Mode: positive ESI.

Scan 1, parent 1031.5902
• 125.8882/15%
• 185.1066/14% C12H13N2+
• 305.1397/11%
• 321.8526/14%
• 326.2324/13% C18H32NO4+
• 366.1679/13%
• 394.3474/20% C28H44N+
• 405.1094/13%
• 425.2093/12%
• 449.2609/11%
• 462.2663/65%
• 463.2746/29%
• 480.2765/100%
• 481.2831/13%
• 498.2913/82%
• 499.2917/15%
• 500.3198/26%
• 516.2986/83%
• 518.3028/13%
• 520.4719/12%
• 576.2336/13% C22H42NO14S+
• 613.2064/13%
• 679.3388/12%
• 769.1027/12%
• 826.1434/14%
• 995.1331/13%
• 1004.4984/15%
• 1031.5947/26% precursor
Result: The ion is C52H91N2O14S2+. (p = 1.00). Elutes at 4.8 min.

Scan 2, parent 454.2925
• 81.0747/12%
• 95.0951/9%
• 97.1060/9%
• 123.1248/8%
• 135.1243/10%
• 140.0695/9%
• 165.1644/9% C12H21+
• 212.0954/8%
• 215.1081/8%
• 239.2467/11%
• 240.2337/16%
• 242.1529/9%
• 249.2380/9%
• 253.1572/8% C11H26O4P+
• 257.2474/13% C16H33O2+
• 260.8496/8%
• 266.9256/10%
• 276.0579/10%
• 282.2771/18%
• 311.2852/10%
• 311.9730/9%
• 313.2719/100% C19H37O3+
• 314.2754/19%
• 315.2798/9%
• 340.1724/8%
• 361.2474/11%
• 373.3041/15%
• 437.2378/9%
Result: LPE 16:0, C21H44NO7P, [M+H]+; lysophosphatidylethanolamine by its class-specific fragments. Elutes at 6.7 min.

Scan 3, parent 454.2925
• 80.9561/4%
• 83.0889/3%
• 95.0874/4%
• 98.9851/13% H4O4P+
• 99.1101/4%
• 120.1061/3%
• 123.1179/4%
• 124.0260/4%
• 129.0749/3%
• 136.9300/6%
• 140.0669/3%
• 155.0131/6%
• 173.0243/3%
• 198.0578/3%
• 216.0678/3%
• 231.0844/3%
• 240.2408/3%
• 246.0844/3%
• 257.2436/3%
• 275.0246/3%
• 282.2799/27% C18H36NO+
• 283.2803/5%
• 296.3046/4%
• 312.1304/3%
• 313.2736/100% C19H37O3+
• 313.3396/3%
• 314.2755/22%
• 315.2916/3%
Result: [M+H]+ of LPE 16:0, C21H44NO7P (rule-based lipid annotation). Elutes at 6.8 min.

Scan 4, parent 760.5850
• 119.0891/4%
• 131.0824/5%
• 145.1038/4%
• 146.9895/4%
• 165.2003/5%
• 184.0749/100% C12H10NO+
• 185.0764/16%
• 227.1855/4%
• 249.1818/4%
• 286.9839/4%
• 313.2820/4%
• 345.1918/4%
• 388.1982/4%
• 389.2603/5%
• 459.2828/4%
• 496.3604/5%
• 503.4225/5% C29H60O4P+
• 577.5132/4%
• 605.4656/4%
• 617.5317/5%
• 623.5062/23% C41H67O4+
• 623.5597/7% C39H75O5+
• 624.5019/9%
• 647.2173/5%
• 700.4254/4%
• 702.4014/4%
• 758.4532/5%
• 760.5762/13% precursor
Result: Lipid: PC 34:1 (C42H82NO8P, [M+H]+). Sum composition; the individual chains are not resolved. Elutes at 7.8 min.

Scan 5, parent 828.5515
• 86.0977/10%
• 98.9836/10%
• 109.1060/11%
• 135.1220/12%
• 146.9844/43% C4H4O4P+
• 168.1153/11%
• 184.0741/95%
• 207.7696/10%
• 301.1804/10% C19H25O3+
• 374.3226/12%
• 415.2384/9%
• 467.3187/9%
• 489.2950/11%
• 521.2615/9% C26H43NaO7P+
• 599.3651/9% C30H57NaO8P+
• 623.4981/25%
• 624.4998/13%
• 645.4849/100%
• 646.4969/57%
• 647.4968/15%
• 649.5222/19% C43H69O4+
• 650.5106/9%
• 769.4783/79% C43H71NaO8P+
• 770.4857/31% C43H72NaO8P+•
• 771.4930/14% C43H73NaO8P+
• 773.5057/21% C43H75NaO8P+
• 823.8143/11%
• 828.5507/84% precursor
Result: The ion is C46H80NNaO8P+. (p = 0.98). Elutes at 10.1 min.

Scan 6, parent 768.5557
• 119.0869/12%
• 121.1046/16%
• 124.1215/12%
• 130.0979/12%
• 133.1102/13%
• 145.1037/13%
• 146.9870/11%
• 184.0741/30% C5H15NO4P+
• 189.8917/15%
• 235.1243/13%
• 269.2267/15% C20H29+
• 295.1566/14% C19H21NO2+•
• 341.3047/31% C21H41O3+
• 343.2665/12%
• 353.1927/13%
• 373.2313/14%
• 418.3594/12%
• 420.3296/12%
• 459.1992/12% C21H34NO8P+•
• 482.3245/11% C23H49NO7P+
• 529.4080/12%
• 584.1096/14%
• 625.5140/12%
• 626.5260/16% C37H73NO4P+
• 627.5317/100% C41H71O4+
• 628.5354/50%
• 765.5314/11%
• 766.5338/17%
Result: The ion is C43H79NO8P+. (p = 0.95). Elutes at 11.0 min.

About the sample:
Organism: Mus musculus
Instrument: maXis
Preparation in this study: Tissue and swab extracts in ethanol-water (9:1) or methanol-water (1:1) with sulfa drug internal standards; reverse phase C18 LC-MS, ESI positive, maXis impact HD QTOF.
This injection: health: healthy; method: extraction ethanol-water (9:1); C18 positive ESI; sex: female; genotype: germ free; extract: ethanol-water (9:1)
Study: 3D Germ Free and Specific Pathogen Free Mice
